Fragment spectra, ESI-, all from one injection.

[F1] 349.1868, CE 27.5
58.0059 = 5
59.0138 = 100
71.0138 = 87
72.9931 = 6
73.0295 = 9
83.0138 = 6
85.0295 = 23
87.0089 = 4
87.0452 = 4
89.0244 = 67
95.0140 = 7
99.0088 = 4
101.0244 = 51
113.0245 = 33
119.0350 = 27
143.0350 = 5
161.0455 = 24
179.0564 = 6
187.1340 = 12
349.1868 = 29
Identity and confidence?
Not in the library, but it fragments like 2-(6-hydroxy-2,6-dimethylocta-2,7-dienoxy)-6-(hydroxymethyl)oxane-3,4,5-triol (C=CC(C)(O)CCC=C(C)COC1OC(CO)C(O)C(O)C1O) offset by +18.0106 = +H2O. That gives C16H29O8-. Likely change: water added: a hydrated form, or a less dehydrated ion of the same compound.
Assigned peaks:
m/z 59.0138 C2H3O2-
m/z 71.0138 C3H3O2-
m/z 72.9931 C2HO3-
m/z 73.0295 C3H5O2-
m/z 83.0138 C4H3O2-
m/z 85.0295 C4H5O2-
m/z 87.0089 C3H3O3-
m/z 87.0452 C4H7O2-
m/z 89.0244 C3H5O3-
m/z 95.0140 C5H3O2-
m/z 99.0088 C4H3O3-
m/z 101.0244 C4H5O3-
m/z 113.0245 C5H5O3-
m/z 119.0350 C4H7O4-
m/z 143.0350 C6H7O4-
m/z 161.0455 C6H9O5-
m/z 179.0564 C6H11O6-
m/z 187.1340 C10H19O3-
m/z 349.1868 C16H29O8- (precursor)

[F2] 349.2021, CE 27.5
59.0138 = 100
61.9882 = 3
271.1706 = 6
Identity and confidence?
Ion formula C20H29O5-; adduct and structure open. Confidence 0.99.
Assigned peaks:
m/z 59.0138 C2H3O2-
m/z 271.1706 C18H23O2- loss of C2H6O3
Ranked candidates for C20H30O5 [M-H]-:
CCC=CCC1=C(CCCCC(CCC(=O)O)OC(C)=O)CCC1=O (0.13)
other (0.87)

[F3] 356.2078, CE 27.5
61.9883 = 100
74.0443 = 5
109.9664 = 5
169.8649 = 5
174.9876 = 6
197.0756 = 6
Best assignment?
Ion formula C18H30NO6-; adduct and structure open. Confidence 0.93.

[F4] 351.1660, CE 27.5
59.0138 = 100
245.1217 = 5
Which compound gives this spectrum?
Ion formula C15H27O9-; adduct and structure open. Confidence 0.96.
Assigned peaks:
m/z 59.0138 C2H3O2-

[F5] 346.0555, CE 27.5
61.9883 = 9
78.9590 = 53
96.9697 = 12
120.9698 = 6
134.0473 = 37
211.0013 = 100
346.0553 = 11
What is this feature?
Putatively 3'-AMP (C10H14N5O7P, [M-H]-): c1(N)ncnc2c1ncn2C1OC(CO)C(OP(=O)(O)O)C1O. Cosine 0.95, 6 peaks.
Assigned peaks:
m/z 78.9590 O3P- metaphosphate
m/z 96.9697 H2O4P- dihydrogen phosphate
m/z 120.9698 C2H2O4P-
m/z 346.0553 C10H13N5O7P- (precursor)

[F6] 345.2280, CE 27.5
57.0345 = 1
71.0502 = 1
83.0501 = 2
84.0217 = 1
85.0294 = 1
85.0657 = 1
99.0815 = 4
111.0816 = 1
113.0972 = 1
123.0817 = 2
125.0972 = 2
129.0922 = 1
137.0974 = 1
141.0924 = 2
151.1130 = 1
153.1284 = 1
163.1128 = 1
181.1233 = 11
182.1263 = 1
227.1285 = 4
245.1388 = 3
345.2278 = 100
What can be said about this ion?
Ion formula C18H33O6-; adduct and structure open. Confidence 1.00.
Assigned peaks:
m/z 57.0345 C3H5O-
m/z 71.0502 C4H7O-
m/z 83.0501 C5H7O-
m/z 85.0294 C4H5O2-
m/z 85.0657 C5H9O-
m/z 99.0815 C6H11O-
m/z 111.0816 C7H11O-
m/z 113.0972 C7H13O-
m/z 123.0817 C8H11O-
m/z 125.0972 C8H13O-
m/z 129.0922 C7H13O2-
m/z 137.0974 C9H13O-
m/z 141.0924 C8H13O2-
m/z 151.1130 C10H15O-
m/z 153.1284 C10H17O-
m/z 163.1128 C11H15O-
m/z 181.1233 C11H17O2-
m/z 345.2278 C18H33O6- (precursor)

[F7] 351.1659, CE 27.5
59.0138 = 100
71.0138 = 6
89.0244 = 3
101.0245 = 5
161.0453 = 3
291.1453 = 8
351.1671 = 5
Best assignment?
Ion formula C15H27O9-; adduct and structure open. Confidence 1.00.
Assigned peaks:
m/z 59.0138 C2H3O2-
m/z 71.0138 C3H3O2-
m/z 101.0245 C4H5O3-
m/z 291.1453 C13H23O7- loss of C2H4O2
m/z 351.1671 C15H27O9- (precursor)

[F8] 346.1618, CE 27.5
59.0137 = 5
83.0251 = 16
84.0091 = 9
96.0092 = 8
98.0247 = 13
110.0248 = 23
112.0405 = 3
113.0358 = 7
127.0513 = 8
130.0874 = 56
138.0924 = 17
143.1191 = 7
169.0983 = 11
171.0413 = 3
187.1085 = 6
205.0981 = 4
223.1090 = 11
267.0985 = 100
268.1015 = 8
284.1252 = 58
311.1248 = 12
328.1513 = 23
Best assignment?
C14H24N3O7-; most likely C14H25N3O7 as [M-H]-. No structure assigned. Class: Polypeptides. Confidence 1.00.
Assigned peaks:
m/z 59.0137 C2H3O2-
m/z 83.0251 C3H3N2O-
m/z 84.0091 C3H2NO2-
m/z 96.0092 C4H2NO2-
m/z 98.0247 C4H4NO2-
m/z 110.0248 C5H4NO2-
m/z 113.0358 C4H5N2O2-
m/z 127.0513 C5H7N2O2-
m/z 130.0874 C6H12NO2-
m/z 138.0924 C8H12NO-
m/z 143.1191 C7H15N2O-
m/z 169.0983 C8H13N2O2-
m/z 187.1085 C8H15N2O3-
m/z 223.1090 C11H15N2O3-
m/z 267.0985 C12H15N2O5- loss of C2H9NO2
m/z 284.1252 C12H18N3O5- loss of C2H6O2
m/z 311.1248 C14H19N2O6- loss of H2O + NH3

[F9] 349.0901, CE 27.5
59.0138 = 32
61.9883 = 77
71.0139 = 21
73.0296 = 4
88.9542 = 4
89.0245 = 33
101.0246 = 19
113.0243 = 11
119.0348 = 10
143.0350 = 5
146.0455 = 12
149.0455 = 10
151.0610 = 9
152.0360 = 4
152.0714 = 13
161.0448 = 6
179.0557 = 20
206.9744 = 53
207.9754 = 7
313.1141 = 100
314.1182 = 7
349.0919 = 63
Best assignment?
Ion formula C11H22ClO10-; adduct and structure open. Confidence 0.93.
Assigned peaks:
m/z 59.0138 C2H3O2-
m/z 71.0139 C3H3O2-
m/z 73.0296 C3H5O2-
m/z 89.0245 C3H5O3-
m/z 101.0246 C4H5O3-
m/z 113.0243 C5H5O3-
m/z 119.0348 C4H7O4-
m/z 143.0350 C6H7O4-
m/z 149.0455 C5H9O5-
m/z 151.0610 C5H11O5-
m/z 179.0557 C6H11O6-
m/z 313.1141 C11H21O10- loss of HCl
m/z 349.0919 C11H22ClO10- (precursor)

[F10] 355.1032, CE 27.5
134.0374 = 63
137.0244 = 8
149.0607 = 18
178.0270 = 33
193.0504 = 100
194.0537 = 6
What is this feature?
[M-H]- of C16H20O9: Feruloyl Hexoside, COc1cc(C=CC(=O)OC2OC(CO)C(O)C(O)C2O)ccc1O, or an isomer much like it. Class: Cinnamic acids and derivatives. Confidence 0.94.
Assigned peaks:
m/z 134.0374 C8H6O2-•
m/z 137.0244 C7H5O3-
m/z 149.0607 C9H9O2-
m/z 178.0270 C9H6O4-•
m/z 193.0504 C10H9O4-
Ranked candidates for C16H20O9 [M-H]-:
Feruloyl Hexoside, COc1cc(C=CC(=O)OC2OC(CO)C(O)C(O)C2O)ccc1O (0.41)
other (0.59)

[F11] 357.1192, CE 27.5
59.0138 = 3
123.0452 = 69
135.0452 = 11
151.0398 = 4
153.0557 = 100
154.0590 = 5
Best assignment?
C16H21O9-; most likely C16H22O9 as [M-H]-. No structure assigned. Class: Organooxygen compounds. Confidence 0.98.
Assigned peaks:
m/z 123.0452 C7H7O2-
m/z 135.0452 C8H7O2-
m/z 153.0557 C8H9O3-

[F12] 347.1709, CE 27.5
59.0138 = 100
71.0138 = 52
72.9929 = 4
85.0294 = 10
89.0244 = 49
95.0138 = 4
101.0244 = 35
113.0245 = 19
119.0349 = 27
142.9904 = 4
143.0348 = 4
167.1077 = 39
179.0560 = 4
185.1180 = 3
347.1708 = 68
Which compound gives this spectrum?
Ion formula C16H27O8-; adduct and structure open. Confidence 1.00.
Assigned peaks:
m/z 59.0138 C2H3O2-
m/z 71.0138 C3H3O2-
m/z 85.0294 C4H5O2-
m/z 89.0244 C3H5O3-
m/z 95.0138 C5H3O2-
m/z 101.0244 C4H5O3-
m/z 113.0245 C5H5O3-
m/z 119.0349 C4H7O4-
m/z 143.0348 C6H7O4-
m/z 167.1077 C10H15O2-
m/z 179.0560 C6H11O6-
m/z 347.1708 C16H27O8- (precursor)

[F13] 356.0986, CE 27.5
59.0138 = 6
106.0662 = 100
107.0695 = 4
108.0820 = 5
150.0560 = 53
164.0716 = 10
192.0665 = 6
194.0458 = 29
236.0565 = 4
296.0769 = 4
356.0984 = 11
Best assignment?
C15H18NO9-; most likely C15H19NO9 as [M-H]-. No structure assigned. Confidence 0.98.
Assigned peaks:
m/z 59.0138 C2H3O2-
m/z 106.0662 C7H8N-
m/z 108.0820 C7H10N-
m/z 150.0560 C8H8NO2-
m/z 164.0716 C9H10NO2-
m/z 192.0665 C10H10NO3-
m/z 194.0458 C9H8NO4-
m/z 236.0565 C11H10NO5-
m/z 356.0984 C15H18NO9- (precursor)

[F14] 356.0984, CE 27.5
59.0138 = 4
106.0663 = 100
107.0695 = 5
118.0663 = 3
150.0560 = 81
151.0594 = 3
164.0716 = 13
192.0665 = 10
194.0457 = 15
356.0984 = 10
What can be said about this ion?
C15H18NO9-; most likely C15H19NO9 as [M-H]-. No structure assigned. Class: Pyridines and derivatives. Confidence 0.98.
Assigned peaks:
m/z 59.0138 C2H3O2-
m/z 106.0663 C7H8N-
m/z 150.0560 C8H8NO2-
m/z 164.0716 C9H10NO2-
m/z 192.0665 C10H10NO3-
m/z 194.0457 C9H8NO4-
m/z 356.0984 C15H18NO9- (precursor)

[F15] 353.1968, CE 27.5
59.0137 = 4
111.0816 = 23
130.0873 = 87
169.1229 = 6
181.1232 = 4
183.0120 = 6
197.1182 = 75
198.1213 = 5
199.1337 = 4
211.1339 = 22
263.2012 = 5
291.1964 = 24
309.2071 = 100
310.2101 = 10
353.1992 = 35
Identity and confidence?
C19H29O6-; most likely C19H30O6 as [M-H]-. No structure assigned. Confidence 0.96.
Assigned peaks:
m/z 111.0816 C7H11O-
m/z 181.1232 C11H17O2-
m/z 197.1182 C11H17O3-
m/z 211.1339 C12H19O3-
m/z 309.2071 C18H29O4- loss of CO2
m/z 353.1992 C19H29O6- (precursor)

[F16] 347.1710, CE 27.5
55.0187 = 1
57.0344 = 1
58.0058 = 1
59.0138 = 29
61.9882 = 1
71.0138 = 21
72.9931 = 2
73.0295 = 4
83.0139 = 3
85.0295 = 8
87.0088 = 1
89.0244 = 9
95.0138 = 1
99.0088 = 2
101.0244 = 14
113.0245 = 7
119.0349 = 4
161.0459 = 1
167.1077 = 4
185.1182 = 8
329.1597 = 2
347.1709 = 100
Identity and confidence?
C16H27O8-; most likely C16H28O8 as [M-H]-. No structure assigned. Confidence 0.95.
Assigned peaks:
m/z 55.0187 C3H3O-
m/z 59.0138 C2H3O2-
m/z 71.0138 C3H3O2-
m/z 72.9931 C2HO3-
m/z 73.0295 C3H5O2-
m/z 83.0139 C4H3O2-
m/z 85.0295 C4H5O2-
m/z 87.0088 C3H3O3-
m/z 89.0244 C3H5O3-
m/z 95.0138 C5H3O2-
m/z 99.0088 C4H3O3-
m/z 101.0244 C4H5O3-
m/z 113.0245 C5H5O3-
m/z 119.0349 C4H7O4-
m/z 167.1077 C10H15O2-
m/z 185.1182 C10H17O3-
m/z 347.1709 C16H27O8- (precursor)

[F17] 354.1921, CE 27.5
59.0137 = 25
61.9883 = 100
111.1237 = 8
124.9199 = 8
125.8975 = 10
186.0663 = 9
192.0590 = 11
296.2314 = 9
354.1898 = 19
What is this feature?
Ion formula C18H28NO6-; adduct and structure open. Confidence 0.99.
Assigned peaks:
m/z 59.0137 C2H3O2-
m/z 192.0590 C14H8O-•
m/z 354.1898 C18H28NO6- (precursor)

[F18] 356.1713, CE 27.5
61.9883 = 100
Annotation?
Ion formula C17H26NO7-; adduct and structure open. Confidence 0.98.

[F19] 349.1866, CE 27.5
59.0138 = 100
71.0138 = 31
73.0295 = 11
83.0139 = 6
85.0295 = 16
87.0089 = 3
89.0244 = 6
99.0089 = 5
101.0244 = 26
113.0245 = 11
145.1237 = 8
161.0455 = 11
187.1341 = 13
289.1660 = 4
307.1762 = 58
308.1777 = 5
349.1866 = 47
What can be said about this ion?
Level 3: related to the [M-H]- ion of 2-(6-hydroxy-2,6-dimethylocta-2,7-dienoxy)-6-(hydroxymethyl)oxane-3,4,5-triol, C=CC(C)(O)CCC=C(C)COC1OC(CO)C(O)C(O)C1O, with +H2O (+18.0106 Da). Ion formula C16H29O8-. Treat the relationship as a lead only.
Assigned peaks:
m/z 59.0138 C2H3O2-
m/z 71.0138 C3H3O2-
m/z 73.0295 C3H5O2-
m/z 83.0139 C4H3O2-
m/z 85.0295 C4H5O2-
m/z 87.0089 C3H3O3-
m/z 89.0244 C3H5O3-
m/z 99.0089 C4H3O3-
m/z 101.0244 C4H5O3-
m/z 113.0245 C5H5O3-
m/z 161.0455 C6H9O5-
m/z 187.1341 C10H19O3-
m/z 349.1866 C16H29O8- (precursor)

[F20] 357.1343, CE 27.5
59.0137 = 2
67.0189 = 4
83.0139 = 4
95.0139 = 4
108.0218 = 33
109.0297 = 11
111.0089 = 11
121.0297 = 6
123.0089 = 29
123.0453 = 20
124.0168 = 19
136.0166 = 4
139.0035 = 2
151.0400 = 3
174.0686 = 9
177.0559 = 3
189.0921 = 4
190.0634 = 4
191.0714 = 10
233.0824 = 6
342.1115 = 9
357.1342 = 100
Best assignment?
Ion formula C20H21O6-; adduct and structure open. Confidence 1.00.
Assigned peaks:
m/z 59.0137 C2H3O2-
m/z 67.0189 C4H3O-
m/z 83.0139 C4H3O2-
m/z 95.0139 C5H3O2-
m/z 108.0218 C6H4O2-•
m/z 109.0297 C6H5O2-
m/z 111.0089 C5H3O3-
m/z 121.0297 C7H5O2-
m/z 123.0453 C7H7O2-
m/z 124.0168 C6H4O3-•
m/z 136.0166 C7H4O3-•
m/z 151.0400 C8H7O3-
m/z 174.0686 C11H10O2-•
m/z 177.0559 C10H9O3-
m/z 189.0921 C12H13O2-
m/z 190.0634 C11H10O3-•
m/z 191.0714 C11H11O3-
m/z 233.0824 C13H13O4-
m/z 342.1115 C19H18O6-•
m/z 357.1342 C20H21O6- (precursor)

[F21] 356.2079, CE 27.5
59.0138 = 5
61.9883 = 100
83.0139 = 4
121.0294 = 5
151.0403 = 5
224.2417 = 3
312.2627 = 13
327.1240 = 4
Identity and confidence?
Ion formula C18H30NO6-; adduct and structure open. Confidence 0.90.
Assigned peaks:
m/z 59.0138 C2H3O2-
m/z 83.0139 C4H3O2-
m/z 121.0294 C7H5O2-
m/z 151.0403 C8H7O3-

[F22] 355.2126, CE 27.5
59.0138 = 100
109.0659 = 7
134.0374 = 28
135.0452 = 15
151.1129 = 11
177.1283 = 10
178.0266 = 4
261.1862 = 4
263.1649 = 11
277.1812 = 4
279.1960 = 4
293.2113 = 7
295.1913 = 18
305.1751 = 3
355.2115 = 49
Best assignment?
Ion formula C19H31O6-; adduct and structure open. Confidence 1.00.
Assigned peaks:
m/z 59.0138 C2H3O2-
m/z 109.0659 C7H9O-
m/z 134.0374 C8H6O2-•
m/z 135.0452 C8H7O2-
m/z 151.1129 C10H15O-
m/z 177.1283 C12H17O-
m/z 355.2115 C19H31O6- (precursor)

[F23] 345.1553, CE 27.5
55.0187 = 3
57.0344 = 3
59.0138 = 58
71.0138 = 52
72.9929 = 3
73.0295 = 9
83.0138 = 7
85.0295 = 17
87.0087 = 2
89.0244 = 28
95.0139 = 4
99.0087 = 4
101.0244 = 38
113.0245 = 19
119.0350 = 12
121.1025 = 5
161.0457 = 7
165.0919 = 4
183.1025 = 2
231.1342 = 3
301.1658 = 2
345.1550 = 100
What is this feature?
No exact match. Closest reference: 2-[1-hydroxy-1-(4-methoxyphenyl)propan-2-yl]oxy-6-(hydroxymethyl)oxane-3,4,5-triol, COc1ccc(C(O)C(C)OC2OC(CO)C(O)C(O)C2O)cc1 ([M-H]- 343.1398), shifted by +2.0157 (+H2). Ion C16H25O8-, neutral C16H26O8. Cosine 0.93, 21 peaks.
Assigned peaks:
m/z 55.0187 C3H3O-
m/z 57.0344 C3H5O-
m/z 59.0138 C2H3O2-
m/z 71.0138 C3H3O2-
m/z 72.9929 C2HO3-
m/z 73.0295 C3H5O2-
m/z 83.0138 C4H3O2-
m/z 85.0295 C4H5O2-
m/z 87.0087 C3H3O3-
m/z 89.0244 C3H5O3-
m/z 95.0139 C5H3O2-
m/z 99.0087 C4H3O3-
m/z 101.0244 C4H5O3-
m/z 113.0245 C5H5O3-
m/z 119.0350 C4H7O4-
m/z 161.0457 C6H9O5-
m/z 183.1025 C10H15O3-
m/z 345.1550 C16H25O8- (precursor)

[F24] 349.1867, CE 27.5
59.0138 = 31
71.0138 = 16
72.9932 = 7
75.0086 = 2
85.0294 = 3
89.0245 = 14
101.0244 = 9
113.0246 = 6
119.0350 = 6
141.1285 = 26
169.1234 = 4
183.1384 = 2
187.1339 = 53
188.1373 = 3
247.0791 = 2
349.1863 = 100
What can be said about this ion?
C16H29O8-; most likely C16H30O8 as [M-H]-. No structure assigned. Class: Fatty Acyls. Confidence 0.99.
Assigned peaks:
m/z 59.0138 C2H3O2-
m/z 71.0138 C3H3O2-
m/z 72.9932 C2HO3-
m/z 85.0294 C4H5O2-
m/z 89.0245 C3H5O3-
m/z 101.0244 C4H5O3-
m/z 113.0246 C5H5O3-
m/z 119.0350 C4H7O4-
m/z 141.1285 C9H17O-
m/z 169.1234 C10H17O2-
m/z 187.1339 C10H19O3-
m/z 349.1863 C16H29O8- (precursor)
Ranked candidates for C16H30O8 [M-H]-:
CCCCCCCCC(OC1OC(CO)C(O)C(O)C1O)C(=O)O (in silico) (0.16)
other (0.84)

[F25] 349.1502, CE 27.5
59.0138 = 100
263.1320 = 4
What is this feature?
Ion formula C15H25O9-; adduct and structure open. Confidence 0.99.
Assigned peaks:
m/z 59.0138 C2H3O2-

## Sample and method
Study organism: Boehmeria nivea
Acquired on: Q Exactive
Title: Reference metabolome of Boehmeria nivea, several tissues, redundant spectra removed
